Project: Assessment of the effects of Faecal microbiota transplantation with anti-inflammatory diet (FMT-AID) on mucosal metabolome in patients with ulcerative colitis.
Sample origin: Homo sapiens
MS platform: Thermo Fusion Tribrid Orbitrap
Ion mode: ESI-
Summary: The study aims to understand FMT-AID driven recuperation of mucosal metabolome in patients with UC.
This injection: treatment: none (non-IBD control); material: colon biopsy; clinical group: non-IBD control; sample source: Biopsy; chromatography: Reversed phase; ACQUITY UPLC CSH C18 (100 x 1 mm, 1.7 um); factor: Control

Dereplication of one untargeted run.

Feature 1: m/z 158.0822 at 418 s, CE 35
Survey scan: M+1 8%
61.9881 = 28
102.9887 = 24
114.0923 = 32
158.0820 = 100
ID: The ion is C7H12NO3-. Estimated probability 0.97.
Peak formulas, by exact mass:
  114.0923: C6H12NO-
  158.0820: C7H12NO3- precursor

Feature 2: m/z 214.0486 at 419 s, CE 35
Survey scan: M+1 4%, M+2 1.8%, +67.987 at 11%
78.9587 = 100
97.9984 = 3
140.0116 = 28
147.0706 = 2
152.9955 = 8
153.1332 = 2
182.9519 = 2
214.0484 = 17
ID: The ion is C5H13NO6P-. Estimated probability 1.00.
Peak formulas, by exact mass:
  78.9587: O3P-
  140.0116: C2H7NO4P-
  152.9955: C3H6O5P-
  214.0484: C5H13NO6P- precursor

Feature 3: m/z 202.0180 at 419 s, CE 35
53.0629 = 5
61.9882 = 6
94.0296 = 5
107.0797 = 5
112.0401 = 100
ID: The ion is C7H8NO4S-. Class: Carboxylic acids and derivatives. Estimated probability 0.94.
Peak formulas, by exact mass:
  94.0296: C5H4NO-
  112.0401: C5H6NO2-

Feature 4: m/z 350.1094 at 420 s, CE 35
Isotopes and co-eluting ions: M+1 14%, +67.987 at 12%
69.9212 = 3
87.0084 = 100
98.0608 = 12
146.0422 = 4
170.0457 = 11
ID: The ion is C13H20NO10-. Estimated probability 1.00.
Peak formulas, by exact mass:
  87.0084: C3H3O3-
  98.0608: C5H8NO-
  170.0457: C7H8NO4-

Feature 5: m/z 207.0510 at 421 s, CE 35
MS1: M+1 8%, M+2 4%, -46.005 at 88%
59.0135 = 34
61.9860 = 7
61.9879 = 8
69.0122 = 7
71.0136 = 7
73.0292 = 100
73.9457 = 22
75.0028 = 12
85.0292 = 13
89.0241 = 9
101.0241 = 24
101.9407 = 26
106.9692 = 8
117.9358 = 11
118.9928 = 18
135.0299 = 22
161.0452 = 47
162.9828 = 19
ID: The ion is C7H11O7-. Estimated probability 0.99.
Peak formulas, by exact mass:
  59.0135: C2H3O2-
  71.0136: C3H3O2-
  73.0292: C3H5O2-
  85.0292: C4H5O2-
  89.0241: C3H5O3-
  101.0241: C4H5O3-
  135.0299: C4H7O5-
  161.0452: C6H9O5-

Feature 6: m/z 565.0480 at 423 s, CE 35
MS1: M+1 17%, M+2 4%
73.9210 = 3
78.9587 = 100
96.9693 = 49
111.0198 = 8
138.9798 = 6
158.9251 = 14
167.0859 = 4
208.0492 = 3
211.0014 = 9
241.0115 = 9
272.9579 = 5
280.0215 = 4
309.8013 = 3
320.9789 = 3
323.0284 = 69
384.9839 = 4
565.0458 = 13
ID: Uridine diphosphate glucose, C15H24N2O17P2, [M-H]-, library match (level 2). SMILES O=c1nc(O)ccn1C1OC(COP(=O)(O)OP(=O)(O)OC2OC(CO)C(O)C(O)C2O)C(O)C1O No standard was run, so an isomer is possible.
Peak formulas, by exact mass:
  78.9587: O3P-
  96.9693: H2O4P-
  111.0198: C4H3N2O2-
  138.9798: C2H4O5P-
  211.0014: C5H8O7P-
  241.0115: C6H10O8P-
  280.0215: C8H11NO8P-
  323.0284: C9H12N2O9P-
  384.9839: C9H11N2O11P2-
  565.0458: C15H23N2O17P2- precursor

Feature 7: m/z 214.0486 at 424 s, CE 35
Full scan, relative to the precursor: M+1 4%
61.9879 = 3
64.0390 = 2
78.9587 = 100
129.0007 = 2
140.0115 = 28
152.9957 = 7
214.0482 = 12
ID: The ion is C5H13NO6P-. Estimated probability 1.00.
Peak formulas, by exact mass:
  78.9587: O3P-
  140.0115: C2H7NO4P-
  152.9957: C3H6O5P-
  214.0482: C5H13NO6P- precursor

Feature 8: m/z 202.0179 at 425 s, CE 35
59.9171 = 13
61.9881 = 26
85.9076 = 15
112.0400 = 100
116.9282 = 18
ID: The ion is C7H8NO4S-. Estimated probability 0.98.
Peak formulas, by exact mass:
  112.0400: C5H6NO2-

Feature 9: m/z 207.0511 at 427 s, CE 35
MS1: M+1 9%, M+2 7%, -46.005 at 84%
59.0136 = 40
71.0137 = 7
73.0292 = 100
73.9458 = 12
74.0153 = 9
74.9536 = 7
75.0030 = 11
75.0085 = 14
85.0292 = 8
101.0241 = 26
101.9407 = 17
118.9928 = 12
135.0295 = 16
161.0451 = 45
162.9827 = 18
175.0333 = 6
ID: The ion is C7H11O7-. Class: Organooxygen compounds. Estimated probability 1.00.
Peak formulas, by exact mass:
  59.0136: C2H3O2-
  71.0137: C3H3O2-
  73.0292: C3H5O2-
  75.0085: C2H3O3-
  85.0292: C4H5O2-
  101.0241: C4H5O3-
  135.0295: C4H7O5-
  161.0451: C6H9O5-

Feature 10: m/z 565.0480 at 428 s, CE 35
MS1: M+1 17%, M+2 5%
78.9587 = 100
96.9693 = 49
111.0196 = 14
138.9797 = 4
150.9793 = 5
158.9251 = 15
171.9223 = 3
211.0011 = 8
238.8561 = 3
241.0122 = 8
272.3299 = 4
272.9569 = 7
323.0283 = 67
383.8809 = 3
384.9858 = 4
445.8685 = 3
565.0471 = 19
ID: Level 2: Uridine diphosphate glucose | C15H24N2O17P2 | [M-H]- | C1(O)C(COP(=O)(O)OP(=O)(O)OC2OC(CO)C(O)C(O)C2O)OC(n2ccc(O)nc2=O)C1O Isomers are not excluded. Belongs to Pyrimidine nucleotides.
Peak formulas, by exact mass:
  78.9587: O3P-
  96.9693: H2O4P-
  111.0196: C4H3N2O2-
  138.9797: C2H4O5P-
  150.9793: C3H4O5P-
  211.0011: C5H8O7P-
  241.0122: C6H10O8P-
  323.0283: C9H12N2O9P-
  565.0471: C15H23N2O17P2- precursor

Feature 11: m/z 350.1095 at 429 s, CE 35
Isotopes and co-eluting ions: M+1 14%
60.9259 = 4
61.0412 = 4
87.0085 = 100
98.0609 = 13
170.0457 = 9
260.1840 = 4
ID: Likely formula C13H21NO10 ([M-H]-, ion C13H20NO10-). Class: Organooxygen compounds. Estimated probability 0.95.
Peak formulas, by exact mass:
  87.0085: C3H3O3-
  98.0609: C5H8NO-
  170.0457: C7H8NO4-
Ranked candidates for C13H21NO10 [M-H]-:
  N-Acetyl-9-O-acetylneuraminic acid, CC(=O)NC1C(O)CC(O)(C(=O)O)OC1C(O)C(O)COC(C)=O 47%
  7-O-Acetyl-N-acetylneuraminic acid, CC(=O)NC1C(O)CC(O)(C(=O)O)OC1C(OC(C)=O)C(O)CO 10%
  CC(=O)NC(C(O)CC(=O)C(=O)O)C(O)C(O)C(O)COC(C)=O 5%
  CC(=O)NC1C(O)CC(O)(C(=O)O)OC1C(O)C(CO)OC(C)=O 4%
  CC(=O)NC1C(OC(C)=O)CC(O)(C(=O)O)OC1C(O)C(O)CO 3%
  none of these 31%

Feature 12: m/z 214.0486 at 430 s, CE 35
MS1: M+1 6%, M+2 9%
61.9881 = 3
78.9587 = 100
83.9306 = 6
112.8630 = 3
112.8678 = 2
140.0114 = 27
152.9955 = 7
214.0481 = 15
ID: The ion is C5H13NO6P-. Estimated probability 1.00.
Peak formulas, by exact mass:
  78.9587: O3P-
  140.0114: C2H7NO4P-
  152.9955: C3H6O5P-
  214.0481: C5H13NO6P- precursor

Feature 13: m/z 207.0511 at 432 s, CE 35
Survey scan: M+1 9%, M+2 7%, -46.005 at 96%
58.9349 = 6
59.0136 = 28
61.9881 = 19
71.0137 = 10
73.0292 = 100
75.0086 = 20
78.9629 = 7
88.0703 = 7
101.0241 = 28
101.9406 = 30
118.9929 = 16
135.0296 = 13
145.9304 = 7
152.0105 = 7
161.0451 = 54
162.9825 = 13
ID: The ion is C7H11O7-. Estimated probability 0.99.
Peak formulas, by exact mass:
  59.0136: C2H3O2-
  71.0137: C3H3O2-
  73.0292: C3H5O2-
  75.0086: C2H3O3-
  101.0241: C4H5O3-
  135.0296: C4H7O5-
  161.0451: C6H9O5-

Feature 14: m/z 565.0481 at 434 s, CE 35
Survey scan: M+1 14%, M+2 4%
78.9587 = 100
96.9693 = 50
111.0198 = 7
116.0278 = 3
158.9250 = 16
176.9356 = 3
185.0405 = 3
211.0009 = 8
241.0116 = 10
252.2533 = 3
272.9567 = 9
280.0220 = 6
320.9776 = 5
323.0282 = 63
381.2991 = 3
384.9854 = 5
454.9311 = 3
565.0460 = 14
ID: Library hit: Uridine diphosphate glucose; C15H24N2O17P2; [M-H]-; O=c1nc(O)ccn1C1OC(COP(=O)(O)OP(=O)(O)OC2OC(CO)C(O)C(O)C2O)C(O)C1O. A positional isomer or stereoisomer could give the same spectrum. Class: Nucleosides, nucleotides, and analogues > Pyrimidine nucleotides.
Peak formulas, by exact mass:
  78.9587: O3P-
  96.9693: H2O4P-
  111.0198: C4H3N2O2-
  211.0009: C5H8O7P-
  241.0116: C6H10O8P-
  280.0220: C8H11NO8P-
  323.0282: C9H12N2O9P-
  565.0460: C15H23N2O17P2- precursor

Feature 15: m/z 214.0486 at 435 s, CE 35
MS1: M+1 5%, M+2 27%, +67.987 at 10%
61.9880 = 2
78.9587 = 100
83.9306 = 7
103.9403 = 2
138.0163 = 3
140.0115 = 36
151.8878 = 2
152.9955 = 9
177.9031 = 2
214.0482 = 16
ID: The ion is C5H13NO6P-. Class: Glycerophospholipids. Estimated probability 1.00.
Peak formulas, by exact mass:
  78.9587: O3P-
  140.0115: C2H7NO4P-
  152.9955: C3H6O5P-
  214.0482: C5H13NO6P- precursor

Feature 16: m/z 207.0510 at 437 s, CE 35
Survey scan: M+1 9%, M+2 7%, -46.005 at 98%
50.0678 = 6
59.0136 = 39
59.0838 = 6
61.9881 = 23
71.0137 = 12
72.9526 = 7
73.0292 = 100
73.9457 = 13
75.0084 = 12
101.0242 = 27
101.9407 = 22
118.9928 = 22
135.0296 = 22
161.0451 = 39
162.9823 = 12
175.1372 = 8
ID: The ion is C7H11O7-. Estimated probability 0.99.
Peak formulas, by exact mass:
  59.0136: C2H3O2-
  71.0137: C3H3O2-
  73.0292: C3H5O2-
  75.0084: C2H3O3-
  101.0242: C4H5O3-
  135.0296: C4H7O5-
  161.0451: C6H9O5-

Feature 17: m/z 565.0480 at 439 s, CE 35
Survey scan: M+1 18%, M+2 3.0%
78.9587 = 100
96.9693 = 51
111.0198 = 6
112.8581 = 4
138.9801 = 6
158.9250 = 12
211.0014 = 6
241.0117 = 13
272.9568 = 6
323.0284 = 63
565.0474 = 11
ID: Neutral formula C15H24N2O17P2 ([M-H]-); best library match Uridine diphosphate glucose, SMILES O=c1nc(O)ccn1C1OC(COP(=O)(O)OP(=O)(O)OC2OC(CO)C(O)C(O)C2O)C(O)C1O. A positional isomer or stereoisomer could give the same spectrum.
Peak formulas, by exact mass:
  78.9587: O3P-
  96.9693: H2O4P-
  111.0198: C4H3N2O2-
  138.9801: C2H4O5P-
  211.0014: C5H8O7P-
  241.0117: C6H10O8P-
  323.0284: C9H12N2O9P-
  565.0474: C15H23N2O17P2- precursor

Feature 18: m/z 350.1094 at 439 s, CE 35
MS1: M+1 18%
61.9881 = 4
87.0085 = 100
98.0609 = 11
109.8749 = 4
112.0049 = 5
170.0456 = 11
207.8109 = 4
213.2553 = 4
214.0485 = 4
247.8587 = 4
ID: Likely formula C13H21NO10 ([M-H]-, ion C13H20NO10-). Class: Organooxygen compounds. Estimated probability 0.93.
Peak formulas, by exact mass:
  87.0085: C3H3O3-
  98.0609: C5H8NO-
  170.0456: C7H8NO4-
Ranked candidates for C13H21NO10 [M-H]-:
  N-Acetyl-9-O-acetylneuraminic acid, CC(=O)NC1C(O)CC(O)(C(=O)O)OC1C(O)C(O)COC(C)=O 47%
  7-O-Acetyl-N-acetylneuraminic acid, CC(=O)NC1C(O)CC(O)(C(=O)O)OC1C(OC(C)=O)C(O)CO 10%
  CC(=O)NC(C(O)CC(=O)C(=O)O)C(O)C(O)C(O)COC(C)=O 5%
  CC(=O)NC1C(O)CC(O)(C(=O)O)OC1C(O)C(CO)OC(C)=O 4%
  CC(=O)NC1C(OC(C)=O)CC(O)(C(=O)O)OC1C(O)C(O)CO 3%
  none of these 31%

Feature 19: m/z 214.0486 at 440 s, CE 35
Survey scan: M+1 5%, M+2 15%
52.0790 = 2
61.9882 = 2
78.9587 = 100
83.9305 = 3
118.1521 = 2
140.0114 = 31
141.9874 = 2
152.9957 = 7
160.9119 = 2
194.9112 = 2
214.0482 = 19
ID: The ion is C5H13NO6P-. Estimated probability 1.00.
Peak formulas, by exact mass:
  78.9587: O3P-
  140.0114: C2H7NO4P-
  152.9957: C3H6O5P-
  214.0482: C5H13NO6P- precursor

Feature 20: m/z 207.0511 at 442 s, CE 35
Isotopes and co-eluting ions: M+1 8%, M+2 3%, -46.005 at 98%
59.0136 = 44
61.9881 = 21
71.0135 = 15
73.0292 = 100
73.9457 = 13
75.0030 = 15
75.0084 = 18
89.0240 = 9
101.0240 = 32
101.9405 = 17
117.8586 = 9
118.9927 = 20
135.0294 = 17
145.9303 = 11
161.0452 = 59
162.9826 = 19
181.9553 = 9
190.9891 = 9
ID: The ion is C7H11O7-. Class: Organooxygen compounds. Estimated probability 1.00.
Peak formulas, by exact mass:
  59.0136: C2H3O2-
  71.0135: C3H3O2-
  73.0292: C3H5O2-
  75.0084: C2H3O3-
  89.0240: C3H5O3-
  101.0240: C4H5O3-
  135.0294: C4H7O5-
  161.0452: C6H9O5-

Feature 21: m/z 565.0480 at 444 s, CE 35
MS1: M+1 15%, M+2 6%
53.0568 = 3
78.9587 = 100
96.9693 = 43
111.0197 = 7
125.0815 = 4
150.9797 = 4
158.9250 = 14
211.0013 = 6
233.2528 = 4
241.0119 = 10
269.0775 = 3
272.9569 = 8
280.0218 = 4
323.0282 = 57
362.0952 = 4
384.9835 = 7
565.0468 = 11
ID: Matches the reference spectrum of Uridine diphosphate glucose. Formula C15H24N2O17P2, ion [M-H]-, structure O=c1nc(O)ccn1C1OC(COP(=O)(O)OP(=O)(O)OC2OC(CO)C(O)C(O)C2O)C(O)C1O. Stereochemistry is not determined. Belongs to Nucleosides, nucleotides, and analogues > Pyrimidine nucleotides.
Peak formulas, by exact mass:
  78.9587: O3P-
  96.9693: H2O4P-
  111.0197: C4H3N2O2-
  211.0013: C5H8O7P-
  241.0119: C6H10O8P-
  280.0218: C8H11NO8P-
  323.0282: C9H12N2O9P-
  384.9835: C9H11N2O11P2-
  565.0468: C15H23N2O17P2- precursor

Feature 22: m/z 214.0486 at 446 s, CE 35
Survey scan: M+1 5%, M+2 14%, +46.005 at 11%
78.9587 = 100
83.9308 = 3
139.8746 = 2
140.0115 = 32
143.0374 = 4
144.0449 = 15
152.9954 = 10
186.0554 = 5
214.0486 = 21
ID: The ion is C5H13NO6P-. Class: Glycerophospholipids. Estimated probability 1.00.
Peak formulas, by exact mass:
  78.9587: O3P-
  140.0115: C2H7NO4P-
  152.9954: C3H6O5P-
  214.0486: C5H13NO6P- precursor

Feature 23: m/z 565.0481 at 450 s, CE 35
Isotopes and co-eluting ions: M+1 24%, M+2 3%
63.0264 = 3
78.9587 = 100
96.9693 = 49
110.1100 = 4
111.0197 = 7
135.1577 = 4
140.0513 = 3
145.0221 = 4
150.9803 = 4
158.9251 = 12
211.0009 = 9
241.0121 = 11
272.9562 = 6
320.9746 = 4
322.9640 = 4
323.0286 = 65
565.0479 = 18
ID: Putatively Uridine diphosphate glucose (C15H24N2O17P2, [M-H]-): O=c1nc(O)ccn1C1OC(COP(=O)(O)OP(=O)(O)OC2OC(CO)C(O)C(O)C2O)C(O)C1O Regioisomers cannot be ruled out by MS2. Compound class: Nucleosides, nucleotides, and analogues / Pyrimidine nucleotides.
Peak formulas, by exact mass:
  78.9587: O3P-
  96.9693: H2O4P-
  111.0197: C4H3N2O2-
  150.9803: C3H4O5P-
  211.0009: C5H8O7P-
  241.0121: C6H10O8P-
  272.9562: C5H7O9P2-
  565.0479: C15H23N2O17P2- precursor

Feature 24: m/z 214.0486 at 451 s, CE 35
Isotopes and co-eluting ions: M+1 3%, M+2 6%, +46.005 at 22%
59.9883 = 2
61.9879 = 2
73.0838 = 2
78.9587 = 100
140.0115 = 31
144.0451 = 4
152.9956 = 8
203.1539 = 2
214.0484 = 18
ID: The ion is C5H13NO6P-. Class: Glycerophospholipids. Estimated probability 1.00.
Peak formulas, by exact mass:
  78.9587: O3P-
  140.0115: C2H7NO4P-
  152.9956: C3H6O5P-
  214.0484: C5H13NO6P- precursor

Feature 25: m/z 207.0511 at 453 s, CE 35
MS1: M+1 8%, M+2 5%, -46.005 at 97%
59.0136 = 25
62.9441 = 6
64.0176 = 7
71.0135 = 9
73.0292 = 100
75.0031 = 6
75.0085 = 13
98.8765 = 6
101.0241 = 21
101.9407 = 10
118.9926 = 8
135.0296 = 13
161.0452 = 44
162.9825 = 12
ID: The ion is C7H11O7-. Estimated probability 1.00.
Peak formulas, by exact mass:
  59.0136: C2H3O2-
  71.0135: C3H3O2-
  73.0292: C3H5O2-
  75.0085: C2H3O3-
  101.0241: C4H5O3-
  135.0296: C4H7O5-
  161.0452: C6H9O5-

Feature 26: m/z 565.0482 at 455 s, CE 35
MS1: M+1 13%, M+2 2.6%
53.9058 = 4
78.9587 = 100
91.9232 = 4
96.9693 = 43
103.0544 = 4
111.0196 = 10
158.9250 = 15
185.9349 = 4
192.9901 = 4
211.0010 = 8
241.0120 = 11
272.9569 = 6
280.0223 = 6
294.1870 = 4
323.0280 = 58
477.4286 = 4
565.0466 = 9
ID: Neutral formula C15H24N2O17P2 ([M-H]-); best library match Uridine diphosphate glucose, SMILES C1(COP(=O)(O)OP(=O)(O)OC2OC(CO)C(O)C(O)C2O)OC(n2ccc(O)nc2=O)C(O)C1O. No standard was run, so an isomer is possible.
Peak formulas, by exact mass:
  78.9587: O3P-
  96.9693: H2O4P-
  111.0196: C4H3N2O2-
  211.0010: C5H8O7P-
  241.0120: C6H10O8P-
  280.0223: C8H11NO8P-
  323.0280: C9H12N2O9P-
  565.0466: C15H23N2O17P2- precursor

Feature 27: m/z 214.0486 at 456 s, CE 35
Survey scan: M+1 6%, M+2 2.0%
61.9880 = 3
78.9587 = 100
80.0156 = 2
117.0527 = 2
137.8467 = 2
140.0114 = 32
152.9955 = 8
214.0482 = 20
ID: The ion is C5H13NO6P-. Class: Glycerophospholipids. Estimated probability 1.00.
Peak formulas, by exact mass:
  78.9587: O3P-
  140.0114: C2H7NO4P-
  152.9955: C3H6O5P-
  214.0482: C5H13NO6P- precursor

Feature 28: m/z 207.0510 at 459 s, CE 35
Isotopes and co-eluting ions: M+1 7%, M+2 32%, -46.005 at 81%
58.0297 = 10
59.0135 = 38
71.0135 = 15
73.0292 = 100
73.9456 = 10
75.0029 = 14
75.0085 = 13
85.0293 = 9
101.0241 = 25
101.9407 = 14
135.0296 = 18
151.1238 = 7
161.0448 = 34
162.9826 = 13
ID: The ion is C7H11O7-. Estimated probability 1.00.
Peak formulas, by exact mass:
  59.0135: C2H3O2-
  71.0135: C3H3O2-
  73.0292: C3H5O2-
  75.0085: C2H3O3-
  85.0293: C4H5O2-
  101.0241: C4H5O3-
  135.0296: C4H7O5-
  161.0448: C6H9O5-

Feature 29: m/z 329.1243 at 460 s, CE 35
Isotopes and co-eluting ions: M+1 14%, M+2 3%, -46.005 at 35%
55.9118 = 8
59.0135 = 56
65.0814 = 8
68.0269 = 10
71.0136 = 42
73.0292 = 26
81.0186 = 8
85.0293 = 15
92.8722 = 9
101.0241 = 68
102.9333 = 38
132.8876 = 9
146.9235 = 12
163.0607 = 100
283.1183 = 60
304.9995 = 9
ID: The ion is C15H21O8-. Estimated probability 1.00.
Peak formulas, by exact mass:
  59.0135: C2H3O2-
  71.0136: C3H3O2-
  73.0292: C3H5O2-
  81.0186: CH5O4-
  85.0293: C4H5O2-
  101.0241: C4H5O3-
  163.0607: C6H11O5-
  283.1183: C14H19O6-
